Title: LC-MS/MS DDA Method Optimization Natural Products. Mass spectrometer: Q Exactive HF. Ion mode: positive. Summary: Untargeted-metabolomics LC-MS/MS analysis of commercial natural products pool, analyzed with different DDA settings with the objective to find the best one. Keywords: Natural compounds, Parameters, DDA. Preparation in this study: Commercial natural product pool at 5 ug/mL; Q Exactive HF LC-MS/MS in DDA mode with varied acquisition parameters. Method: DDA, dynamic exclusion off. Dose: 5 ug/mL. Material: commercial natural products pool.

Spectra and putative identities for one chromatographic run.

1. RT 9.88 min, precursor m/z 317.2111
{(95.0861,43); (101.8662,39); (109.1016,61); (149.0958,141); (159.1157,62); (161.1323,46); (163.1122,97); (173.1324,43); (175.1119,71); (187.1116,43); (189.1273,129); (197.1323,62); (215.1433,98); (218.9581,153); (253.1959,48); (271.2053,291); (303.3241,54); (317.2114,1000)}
Likely formula C20H28O3 ([M+H]+, ion C20H29O3+). Class: Prenol lipids.
Structure candidates for C20H28O3 [M+H]+, most likely first: C=CC1(C)CCC2=C(CCC3C(C)(C(=O)O)CCCC23C)C1=O: 25% | 7-oxo-13-epi-pimara-8,15-dien-18-oic acid, C=CC1(C)CCC2=C(C1)C(=O)CC1C(C)(C(=O)O)CCCC21C: 19% | CC(C)C1=CCC2C(=CCC3C(C)(C(=O)O)CCCC23C)C1=O: 9% | CC1=CC23CCC4C(C)(C(=O)O)CCCC4(C)C2CC1C(=O)C3: 3% | C=C1C(=O)C23CCC1CC2C1(C)CCCC(C)(C(=O)O)C1CC3: 3% | not listed: 41%
Peaks: 317.2114 C20H29O3+ precursor | 271.2053 C19H27O+ | 253.1959 C19H25+ | 215.1433 C15H19O+ | 197.1323 C15H17+ | 189.1273 C13H17O+ | 187.1116 C13H15O+ | 175.1119 C12H15O+ | 173.1324 C13H17+ | 163.1122 C11H15O+ | 161.1323 C12H17+ | 149.0958 C10H13O+ | 109.1016 C8H13+ | 95.0861 C7H11+

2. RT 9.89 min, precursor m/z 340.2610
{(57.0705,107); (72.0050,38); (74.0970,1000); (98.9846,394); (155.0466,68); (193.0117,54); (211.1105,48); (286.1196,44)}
No annotation.

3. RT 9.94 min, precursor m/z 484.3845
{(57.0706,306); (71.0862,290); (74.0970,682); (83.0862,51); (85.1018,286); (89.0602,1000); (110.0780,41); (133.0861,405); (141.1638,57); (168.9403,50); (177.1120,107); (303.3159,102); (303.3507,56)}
Composition C24H54NO8+; not identified further. Class: Organooxygen compounds.
Peaks: 177.1120 C8H17O4+ | 141.1638 C10H21+ | 133.0861 C6H13O3+ | 89.0602 C4H9O2+ | 85.1018 C6H13+ | 83.0862 C6H11+ | 71.0862 C5H11+ | 57.0706 C4H9+

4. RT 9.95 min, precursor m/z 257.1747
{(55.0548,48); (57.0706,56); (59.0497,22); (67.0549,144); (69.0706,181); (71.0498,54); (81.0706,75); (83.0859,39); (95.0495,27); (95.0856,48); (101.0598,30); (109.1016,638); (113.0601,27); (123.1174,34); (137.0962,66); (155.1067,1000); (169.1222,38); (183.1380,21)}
Likely formula C14H24O4 ([M+H]+, ion C14H25O4+).
Peaks: 155.1067 C9H15O2+ | 137.0962 C9H13O+ | 109.1016 C8H13+ | 95.0856 C7H11+ | 81.0706 C6H9+ | 71.0498 C4H7O+ | 69.0706 C5H9+ | 67.0549 C5H7+ | 57.0706 C4H9+ | 55.0548 C4H7+

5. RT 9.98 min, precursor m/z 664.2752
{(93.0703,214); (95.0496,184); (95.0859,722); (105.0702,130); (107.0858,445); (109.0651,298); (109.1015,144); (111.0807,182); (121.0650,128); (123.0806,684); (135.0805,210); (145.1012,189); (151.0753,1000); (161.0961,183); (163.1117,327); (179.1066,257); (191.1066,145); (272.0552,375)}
Composition C36H42NO11+; not identified further.
Peaks: 272.0552 C14H10NO5+ | 191.1066 C12H15O2+ | 179.1066 C11H15O2+ | 163.1117 C11H15O+ | 161.0961 C11H13O+ | 151.0753 C9H11O2+ | 145.1012 C11H13+ | 135.0805 C9H11O+ | 123.0806 C8H11O+ | 121.0650 C8H9O+ | 111.0807 C7H11O+ | 109.1015 C8H13+ | 109.0651 C7H9O+ | 107.0858 C8H11+ | 105.0702 C8H9+ | 95.0859 C7H11+ | 95.0496 C6H7O+ | 93.0703 C7H9+

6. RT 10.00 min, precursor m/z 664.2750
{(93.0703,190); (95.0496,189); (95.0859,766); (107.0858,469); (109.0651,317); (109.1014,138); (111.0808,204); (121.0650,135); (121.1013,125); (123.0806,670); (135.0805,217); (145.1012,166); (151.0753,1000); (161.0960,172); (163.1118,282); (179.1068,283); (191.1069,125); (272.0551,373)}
Composition C36H42NO11+; not identified further.
Peaks: 272.0551 C14H10NO5+ | 191.1069 C12H15O2+ | 179.1068 C11H15O2+ | 163.1118 C11H15O+ | 161.0960 C11H13O+ | 151.0753 C9H11O2+ | 145.1012 C11H13+ | 135.0805 C9H11O+ | 123.0806 C8H11O+ | 121.1013 C9H13+ | 121.0650 C8H9O+ | 111.0808 C7H11O+ | 109.1014 C8H13+ | 109.0651 C7H9O+ | 107.0858 C8H11+ | 95.0859 C7H11+ | 95.0496 C6H7O+ | 93.0703 C7H9+

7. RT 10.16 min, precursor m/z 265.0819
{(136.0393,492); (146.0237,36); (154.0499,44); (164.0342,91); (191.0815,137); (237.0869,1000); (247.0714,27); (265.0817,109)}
Composition C12H13N2O5+; not identified further.
Peaks: 265.0817 C12H13N2O5+ precursor | 237.0869 C11H13N2O4+ | 191.0815 C10H11N2O2+ | 164.0342 C8H6NO3+ | 154.0499 C7H8NO3+ | 136.0393 C7H6NO2+

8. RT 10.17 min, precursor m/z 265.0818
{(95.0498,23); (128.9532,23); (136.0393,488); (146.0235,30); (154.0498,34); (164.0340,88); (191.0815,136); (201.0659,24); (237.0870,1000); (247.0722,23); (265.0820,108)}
Composition C12H13N2O5+; not identified further.
Peaks: 265.0820 C12H13N2O5+ precursor | 237.0870 C11H13N2O4+ | 191.0815 C10H11N2O2+ | 164.0340 C8H6NO3+ | 136.0393 C7H6NO2+

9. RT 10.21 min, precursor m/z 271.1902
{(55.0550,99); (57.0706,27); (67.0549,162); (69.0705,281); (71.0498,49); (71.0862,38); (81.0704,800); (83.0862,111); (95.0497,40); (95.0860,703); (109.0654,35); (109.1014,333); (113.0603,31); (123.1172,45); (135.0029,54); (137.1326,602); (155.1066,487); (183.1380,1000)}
Likely formula C15H26O4 ([M+H]+, ion C15H27O4+).
Peaks: 183.1380 C11H19O2+ | 155.1066 C9H15O2+ | 137.1326 C10H17+ | 123.1172 C9H15+ | 109.1014 C8H13+ | 95.0860 C7H11+ | 95.0497 C6H7O+ | 83.0862 C6H11+ | 81.0704 C6H9+ | 71.0498 C4H7O+ | 69.0705 C5H9+ | 67.0549 C5H7+ | 55.0550 C4H7+

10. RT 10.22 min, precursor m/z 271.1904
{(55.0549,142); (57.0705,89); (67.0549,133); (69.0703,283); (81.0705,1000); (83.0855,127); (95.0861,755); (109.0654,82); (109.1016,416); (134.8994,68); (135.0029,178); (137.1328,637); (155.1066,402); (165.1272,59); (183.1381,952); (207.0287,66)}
Likely formula C15H26O4 ([M+H]+, ion C15H27O4+).
Peaks: 183.1381 C11H19O2+ | 165.1272 C11H17O+ | 155.1066 C9H15O2+ | 137.1328 C10H17+ | 109.1016 C8H13+ | 109.0654 C7H9O+ | 95.0861 C7H11+ | 83.0855 C6H11+ | 81.0705 C6H9+ | 69.0703 C5H9+ | 67.0549 C5H7+ | 57.0705 C4H9+ | 55.0549 C4H7+

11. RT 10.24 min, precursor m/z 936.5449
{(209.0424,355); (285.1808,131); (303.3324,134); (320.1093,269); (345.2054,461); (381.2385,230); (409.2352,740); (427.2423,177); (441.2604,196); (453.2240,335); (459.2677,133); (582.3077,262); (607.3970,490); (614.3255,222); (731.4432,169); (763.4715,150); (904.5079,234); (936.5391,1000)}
[M+Na]+ of C51H79NO13. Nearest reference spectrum Rapamycin, COC1CC2CCC(C)C(O)(O2)C(=O)C(=O)N2CCCCC2C(=O)OC(C(C)CC2CCC(O)C(OC)C2)CC(=O)C(C)=CC(C)C(O)C(OC)C(=O)C(C)CC(C)C=CC=CC=C1C; the fit is partial, so an isomer is as likely.
Peaks: 936.5391 C51H79NNaO13+ precursor | 607.3970 C36H56NaO6+ | 453.2240 C25H34NaO6+ | 441.2604 C25H38NaO5+ | 427.2423 C33H31+ | 409.2352 C24H34NaO4+ | 209.0424 C8H10NaO5+

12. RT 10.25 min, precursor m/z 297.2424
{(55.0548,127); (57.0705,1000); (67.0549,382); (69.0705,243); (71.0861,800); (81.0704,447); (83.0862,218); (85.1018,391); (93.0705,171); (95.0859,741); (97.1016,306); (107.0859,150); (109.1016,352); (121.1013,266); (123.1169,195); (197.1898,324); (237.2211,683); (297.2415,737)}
Composition C18H33O3+; not identified further.
Peaks: 297.2415 C18H33O3+ precursor | 237.2211 C16H29O+ | 197.1898 C13H25O+ | 123.1169 C9H15+ | 121.1013 C9H13+ | 109.1016 C8H13+ | 107.0859 C8H11+ | 97.1016 C7H13+ | 95.0859 C7H11+ | 93.0705 C7H9+ | 85.1018 C6H13+ | 83.0862 C6H11+ | 81.0704 C6H9+ | 71.0861 C5H11+ | 69.0705 C5H9+ | 67.0549 C5H7+ | 57.0705 C4H9+ | 55.0548 C4H7+

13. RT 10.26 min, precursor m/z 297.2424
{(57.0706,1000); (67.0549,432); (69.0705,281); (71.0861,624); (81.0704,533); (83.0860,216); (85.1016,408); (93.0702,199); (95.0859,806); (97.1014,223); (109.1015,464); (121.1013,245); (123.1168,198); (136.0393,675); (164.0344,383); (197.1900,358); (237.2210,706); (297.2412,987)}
Composition C18H33O3+; not identified further.
Peaks: 297.2412 C18H33O3+ precursor | 237.2210 C16H29O+ | 197.1900 C13H25O+ | 123.1168 C9H15+ | 121.1013 C9H13+ | 109.1015 C8H13+ | 97.1014 C7H13+ | 95.0859 C7H11+ | 93.0702 C7H9+ | 85.1016 C6H13+ | 83.0860 C6H11+ | 81.0704 C6H9+ | 71.0861 C5H11+ | 69.0705 C5H9+ | 67.0549 C5H7+ | 57.0706 C4H9+

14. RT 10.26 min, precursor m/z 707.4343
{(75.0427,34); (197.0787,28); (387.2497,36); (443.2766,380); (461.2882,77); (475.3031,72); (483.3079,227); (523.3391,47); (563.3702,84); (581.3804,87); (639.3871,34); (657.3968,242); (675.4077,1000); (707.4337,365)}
Likely formula C37H64O11 ([M+Na]+, ion C37H64NaO11+). Class: Fatty Acyls.
Structure candidates for C37H64O11 [M+Na]+, most likely first: CCC1(C2OC(C3OC(CO)(OC)C(C)CC3C)CC2C)CCC(C2(C)CCC3(CC(O)C(C)C(C(C)C(OC)C(C)C(=O)O)O3)O2)O1: 30% | CCC1(C2OC(C3OC(O)(CO)C(C)CC3C)CC2C)CCC(C2(C)CCC3(CC(O)C(C)C(C(C)C(OC)C(C)C(=O)OC)O3)O2)O1: 10% | CCC1(C2CCC(CC)(C3OC(C4OC(O)(CO)C(C)CC4C)CC3C)O2)CCC2(CC(O)C(C)C(C(C)C(OC)C(C)C(=O)O)O2)O1: 5% | CCC1(C2OC(C3OC(O)(CO)C(C)CC3C)CC2C)CCC(C2(C)CCC3(CC(OC)C(C)C(C(C)C(OC)C(C)C(=O)O)O3)O2)O1: 5% | not listed: 50%
Peaks: 707.4337 C37H64NaO11+ precursor | 675.4077 C36H60NaO10+ | 483.3079 C28H44NaO5+ | 475.3031 C26H44NaO6+ | 461.2882 C25H42NaO6+ | 443.2766 C25H40NaO5+

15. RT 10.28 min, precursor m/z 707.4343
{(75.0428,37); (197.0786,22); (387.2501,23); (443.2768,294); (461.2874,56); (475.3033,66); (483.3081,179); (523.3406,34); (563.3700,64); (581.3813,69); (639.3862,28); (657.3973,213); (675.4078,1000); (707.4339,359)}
Likely formula C37H64O11 ([M+Na]+, ion C37H64NaO11+). Class: Fatty Acyls.
Structure candidates for C37H64O11 [M+Na]+, most likely first: CCC1(C2OC(C3OC(CO)(OC)C(C)CC3C)CC2C)CCC(C2(C)CCC3(CC(O)C(C)C(C(C)C(OC)C(C)C(=O)O)O3)O2)O1: 30% | CCC1(C2OC(C3OC(O)(CO)C(C)CC3C)CC2C)CCC(C2(C)CCC3(CC(O)C(C)C(C(C)C(OC)C(C)C(=O)OC)O3)O2)O1: 10% | CCC1(C2CCC(CC)(C3OC(C4OC(O)(CO)C(C)CC4C)CC3C)O2)CCC2(CC(O)C(C)C(C(C)C(OC)C(C)C(=O)O)O2)O1: 5% | CCC1(C2OC(C3OC(O)(CO)C(C)CC3C)CC2C)CCC(C2(C)CCC3(CC(OC)C(C)C(C(C)C(OC)C(C)C(=O)O)O3)O2)O1: 5% | not listed: 50%
Peaks: 707.4339 C37H64NaO11+ precursor | 675.4078 C36H60NaO10+ | 483.3081 C28H44NaO5+ | 475.3033 C26H44NaO6+ | 461.2874 C25H42NaO6+ | 443.2768 C25H40NaO5+

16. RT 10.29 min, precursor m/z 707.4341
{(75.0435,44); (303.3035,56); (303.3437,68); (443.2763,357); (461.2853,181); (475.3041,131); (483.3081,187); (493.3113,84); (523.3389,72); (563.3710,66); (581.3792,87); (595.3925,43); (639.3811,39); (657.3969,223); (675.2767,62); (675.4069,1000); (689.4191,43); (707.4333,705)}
Likely formula C37H64O11 ([M+Na]+, ion C37H64NaO11+). Class: Fatty Acyls.
Structure candidates for C37H64O11 [M+Na]+, most likely first: CCC1(C2OC(C3OC(CO)(OC)C(C)CC3C)CC2C)CCC(C2(C)CCC3(CC(O)C(C)C(C(C)C(OC)C(C)C(=O)O)O3)O2)O1: 30% | CCC1(C2OC(C3OC(O)(CO)C(C)CC3C)CC2C)CCC(C2(C)CCC3(CC(O)C(C)C(C(C)C(OC)C(C)C(=O)OC)O3)O2)O1: 10% | CCC1(C2CCC(CC)(C3OC(C4OC(O)(CO)C(C)CC4C)CC3C)O2)CCC2(CC(O)C(C)C(C(C)C(OC)C(C)C(=O)O)O2)O1: 5% | CCC1(C2OC(C3OC(O)(CO)C(C)CC3C)CC2C)CCC(C2(C)CCC3(CC(OC)C(C)C(C(C)C(OC)C(C)C(=O)O)O3)O2)O1: 5% | not listed: 50%
Peaks: 707.4333 C37H64NaO11+ precursor | 675.4069 C36H60NaO10+ | 483.3081 C28H44NaO5+ | 475.3041 C26H44NaO6+ | 443.2763 C25H40NaO5+ | 75.0435 C3H7O2+

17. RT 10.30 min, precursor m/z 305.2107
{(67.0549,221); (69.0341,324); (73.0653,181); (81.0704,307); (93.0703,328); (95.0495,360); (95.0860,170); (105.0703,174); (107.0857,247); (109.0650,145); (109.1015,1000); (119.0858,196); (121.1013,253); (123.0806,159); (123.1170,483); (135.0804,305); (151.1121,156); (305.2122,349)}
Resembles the [M+H-H2O]+ spectrum of FA 18:3;O2 (m/z 293.2111); the precursor differs by +C. Ion formula C19H29O3+. The formula is firmer than the structure.
Peaks: 305.2122 C19H29O3+ precursor | 151.1121 C10H15O+ | 135.0804 C9H11O+ | 123.1170 C9H15+ | 123.0806 C8H11O+ | 121.1013 C9H13+ | 119.0858 C9H11+ | 109.1015 C8H13+ | 109.0650 C7H9O+ | 107.0857 C8H11+ | 105.0703 C8H9+ | 95.0860 C7H11+ | 95.0495 C6H7O+ | 93.0703 C7H9+ | 81.0704 C6H9+ | 69.0341 C4H5O+ | 67.0549 C5H7+

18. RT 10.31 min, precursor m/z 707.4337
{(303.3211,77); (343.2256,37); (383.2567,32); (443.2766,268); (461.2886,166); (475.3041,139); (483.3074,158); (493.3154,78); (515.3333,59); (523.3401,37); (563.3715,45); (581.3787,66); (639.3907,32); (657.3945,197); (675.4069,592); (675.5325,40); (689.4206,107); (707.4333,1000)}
Likely formula C37H64O11 ([M+Na]+, ion C37H64NaO11+). Class: Fatty Acyls.
Structure candidates for C37H64O11 [M+Na]+, most likely first: CCC1(C2OC(C3OC(CO)(OC)C(C)CC3C)CC2C)CCC(C2(C)CCC3(CC(O)C(C)C(C(C)C(OC)C(C)C(=O)O)O3)O2)O1: 30% | CCC1(C2OC(C3OC(O)(CO)C(C)CC3C)CC2C)CCC(C2(C)CCC3(CC(O)C(C)C(C(C)C(OC)C(C)C(=O)OC)O3)O2)O1: 10% | CCC1(C2CCC(CC)(C3OC(C4OC(O)(CO)C(C)CC4C)CC3C)O2)CCC2(CC(O)C(C)C(C(C)C(OC)C(C)C(=O)O)O2)O1: 5% | CCC1(C2OC(C3OC(O)(CO)C(C)CC3C)CC2C)CCC(C2(C)CCC3(CC(OC)C(C)C(C(C)C(OC)C(C)C(=O)O)O3)O2)O1: 5% | not listed: 50%
Peaks: 707.4333 C37H64NaO11+ precursor | 675.4069 C36H60NaO10+ | 483.3074 C28H44NaO5+ | 475.3041 C26H44NaO6+ | 461.2886 C25H42NaO6+ | 443.2766 C25H40NaO5+ | 383.2567 C23H36NaO3+ | 343.2256 C20H32NaO3+

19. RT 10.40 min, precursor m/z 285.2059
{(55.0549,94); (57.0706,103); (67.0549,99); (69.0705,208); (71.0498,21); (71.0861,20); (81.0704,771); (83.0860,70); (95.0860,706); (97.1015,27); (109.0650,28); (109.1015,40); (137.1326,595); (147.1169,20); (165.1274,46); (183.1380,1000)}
Likely formula C16H28O4 ([M+H]+, ion C16H29O4+).
Peaks: 183.1380 C11H19O2+ | 165.1274 C11H17O+ | 137.1326 C10H17+ | 109.1015 C8H13+ | 95.0860 C7H11+ | 83.0860 C6H11+ | 81.0704 C6H9+ | 69.0705 C5H9+ | 67.0549 C5H7+ | 57.0706 C4H9+ | 55.0549 C4H7+

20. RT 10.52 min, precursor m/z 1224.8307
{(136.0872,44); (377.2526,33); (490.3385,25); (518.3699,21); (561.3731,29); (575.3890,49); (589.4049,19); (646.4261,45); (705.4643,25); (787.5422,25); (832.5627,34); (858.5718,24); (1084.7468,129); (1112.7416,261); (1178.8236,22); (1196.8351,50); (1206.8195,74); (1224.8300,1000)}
Likely formula C62H111N11O12 ([M+Na]+, ion C62H111N11NaO12+).
Peaks: 1224.8300 C62H111N11NaO12+ precursor | 1206.8195 C62H109N11NaO11+ | 1196.8351 C61H111N11NaO11+ | 1178.8236 C61H109N11NaO10+ | 1112.7416 C55H99N11NaO11+ | 1084.7468 C54H99N11NaO10+ | 136.0872 C7H10N3+
